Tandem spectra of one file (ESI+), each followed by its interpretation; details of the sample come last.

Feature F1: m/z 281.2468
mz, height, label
245.2263, 23, C18H29+
161.1324, 23, 
147.1172, 23, C11H15+
133.1012, 25, C10H13+
123.1167, 33, C9H15+
119.0855, 25, C9H11+
109.1012, 57, C8H13+
107.0856, 25, C8H11+
97.1012, 56, C7H13+
95.0855, 96, C7H11+
93.0701, 25, C7H9+
83.0856, 54, C6H11+
81.0700, 100, C6H9+
71.0858, 62, C5H11+
69.0702, 64, C5H9+
67.0545, 50, C5H7+
57.0703, 56, C4H9+
55.0547, 27, C4H7+
ID: Ion formula C18H33O2+; adduct and structure open. Likely class: Fatty Acyls. RT 6.0 min.

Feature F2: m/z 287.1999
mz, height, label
287.2001, 100, precursor
269.1894, 28, C19H25O+
251.1794, 20, C19H23+
241.1937, 14, 
227.1432, 14, C16H19O+
209.1324, 21, C16H17+
187.1115, 11, C13H15O+
185.1324, 18, C14H17+
183.1168, 12, C14H15+
149.0960, 15, C10H13O+
147.1167, 32, C11H15+
147.0803, 21, C10H11O+
143.0855, 11, C11H11+
133.1012, 22, C10H13+
109.1008, 11, C8H13+
95.0854, 16, C7H11+
85.0648, 41, C5H9O+
81.0699, 14, C6H9+
ID: Ion formula C19H27O2+; adduct and structure open. RT 6.0 min.

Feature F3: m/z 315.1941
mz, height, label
315.1949, 79, precursor
297.1849, 9, 
269.1895, 20, C19H25O+
251.1788, 6, C19H23+
227.1781, 4, 
227.1432, 7, C16H19O+
213.1274, 9, C15H17O+
209.1318, 3, C16H17+
199.1116, 11, C14H15O+
188.1151, 7, 
187.1116, 100, C13H15O+
171.0802, 6, C12H11O+
163.1114, 4, 
147.0801, 9, C10H11O+
145.0646, 4, C10H9O+
131.0854, 5, C10H11+
109.1010, 4, 
107.0854, 4, 
ID: Level 3: C20H26O3 | [M+H]+ | 1,4a-dimethyl-9-oxo-7-propan-2-yl-3,4,10,10a-tetrahydro-2H-phenanthrene-1-carboxylic acid or isomer | CC(C)c1ccc2c(c1)C(=O)CC1C(C)(C(=O)O)CCCC21C. RT 6.0 min.

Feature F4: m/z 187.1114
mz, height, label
187.1116, 100, precursor
172.0882, 5, C12H12O+•
159.1168, 12, C12H15+
146.0684, 1, 
145.1011, 2, C11H13+
145.0647, 16, C10H9O+
144.0928, 1, 
131.0856, 2, C10H11+
122.9644, 1, 
118.0731, 1, 
117.0698, 25, C9H9+
115.0539, 1, 
91.0544, 1, 
88.0216, 1, 
ID: Ion formula C13H15O+; adduct and structure open. RT 6.1 min.

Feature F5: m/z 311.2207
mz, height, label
294.2135, 11, 
293.2105, 100, C18H29O3+
275.2005, 8, C18H27O2+
247.2057, 3, 
211.0963, 15, C11H15O4+
193.0860, 3, 
189.1127, 4, 
125.0960, 10, C8H13O+
107.0854, 4, C8H11+
99.0803, 9, C6H11O+
97.1011, 11, C7H13+
95.0854, 6, C7H11+
93.0698, 4, 
83.0856, 5, C6H11+
81.0700, 6, C6H9+
71.0858, 12, C5H11+
67.0546, 5, C5H7+
55.0547, 6, C4H7+
ID: Ion formula C18H31O4+; adduct and structure open. RT 6.1 min.

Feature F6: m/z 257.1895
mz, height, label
257.1899, 26, precursor
239.1786, 3, 
211.1479, 4, 
171.1166, 15, C13H15+
165.0549, 14, 
153.0182, 14, 
151.0753, 18, 
149.0962, 4, 
147.1167, 3, 
131.0858, 3, 
131.0488, 8, C9H7O+
106.0367, 4, 
105.0335, 84, C7H5O+
92.0576, 5, 
91.0542, 100, C7H7+
ID: Ion formula C18H25O+; adduct and structure open. RT 6.1 min.

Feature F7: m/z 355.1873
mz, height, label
355.1874, 100, precursor
337.1782, 3, C20H26NaO3+
193.1225, 8, C12H17O2+
133.1008, 2, C10H13+
123.1168, 3, C9H15+
121.1009, 2, C9H13+
119.0856, 3, C9H11+
109.1012, 15, C8H13+
107.0860, 2, C8H11+
99.0804, 3, C6H11O+
97.1012, 2, C7H13+
95.0856, 14, C7H11+
83.0856, 3, C6H11+
81.0700, 11, C6H9+
79.0542, 2, C6H7+
69.0700, 3, C5H9+
67.0545, 8, C5H7+
57.0703, 3, C4H9+
ID: Likely formula C20H28O4 ([M+Na]+, ion C20H28NaO4+). RT 6.2 min.

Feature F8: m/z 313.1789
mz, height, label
313.1788, 26, precursor
286.1879, 7, 
285.1843, 73, C19H25O2+
268.1772, 10, 
267.1739, 100, C19H23O+
257.1898, 8, C18H25O+
249.1635, 8, C19H21+
239.1791, 22, C18H23+
239.1425, 15, C17H19O+
225.1276, 8, C16H17O+
213.1273, 11, C15H17O+
211.1116, 15, C15H15O+
203.1064, 11, C13H15O2+
185.0960, 17, C13H13O+
175.1115, 8, C12H15O+
173.0959, 8, C12H13O+
161.0960, 7, C11H13O+
95.0854, 8, C7H11+
ID: Ion formula C20H25O3+; adduct and structure open. RT 6.2 min.

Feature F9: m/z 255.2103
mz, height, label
255.2105, 100, precursor
213.1636, 7, C16H21+
199.1481, 19, C15H19+
185.1325, 13, C14H17+
173.1322, 9, C13H17+
171.1165, 6, C13H15+
159.1170, 11, C12H15+
157.1012, 6, C12H13+
147.1167, 6, C11H15+
145.1010, 7, C11H13+
143.0854, 6, C11H11+
133.1011, 6, C10H13+
131.0855, 5, C10H11+
109.1011, 9, C8H13+
107.0854, 5, C8H11+
95.0855, 7, C7H11+
93.0698, 6, C7H9+
81.0700, 5, C6H9+
ID: Ion formula C19H27+; adduct and structure open. RT 6.2 min.

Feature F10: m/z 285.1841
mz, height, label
285.1846, 100, precursor
268.1776, 12, 
267.1738, 88, C19H23O+
257.1900, 10, C18H25O+
249.1635, 10, C19H21+
239.1790, 42, C18H23+
239.1432, 11, C17H19O+
225.1274, 26, C16H17O+
213.1271, 18, C15H17O+
211.1116, 13, C15H15O+
207.1172, 13, C16H15+
203.1064, 27, C13H15O2+
197.1323, 46, C15H17+
183.1175, 10, C14H15+
175.1118, 12, C12H15O+
169.1015, 10, C13H13+
155.0857, 11, C12H11+
95.0855, 13, C7H11+
ID: Ion formula C19H25O2+; adduct and structure open. Possibly an in-source product of F8. RT 6.2 min.

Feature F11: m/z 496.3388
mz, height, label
496.3405, 14, precursor
478.3280, 6, C24H49NO6P+
313.2724, 3, 
184.0732, 100, C5H15NO4P+
124.9997, 6, C2H6O4P+
105.1104, 2, 
104.1069, 87, C5H14NO+
86.0965, 18, C5H12N+
60.0812, 5, C3H10N+
ID: Lipid: LPC 16:0 (C24H50NO7P, [M+H]+). The spectrum gives chain length, not branching or attachment site. RT 6.2 min.

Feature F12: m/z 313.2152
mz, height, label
313.2154, 100, precursor
285.1850, 6, C19H25O2+
267.1744, 5, C19H23O+
253.1949, 15, C19H25+
238.1713, 3, 
211.1479, 4, C16H19+
197.1324, 8, C15H17+
185.0959, 5, C13H13O+
171.1167, 8, C13H15+
159.1168, 6, C12H15+
157.1011, 4, 
147.1168, 10, C11H15+
146.1045, 6, 
145.1011, 98, C11H13+
121.1011, 7, C9H13+
119.0856, 6, C9H11+
109.1013, 3, 
95.0855, 6, C7H11+
ID: Ion formula C21H29O2+; adduct and structure open. RT 6.2 min.

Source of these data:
Acquired on: Q Exactive
Preparation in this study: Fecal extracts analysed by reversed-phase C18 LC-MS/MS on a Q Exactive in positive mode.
Run type: medium control
Project: ONR Primary - Rat - fecal
Repository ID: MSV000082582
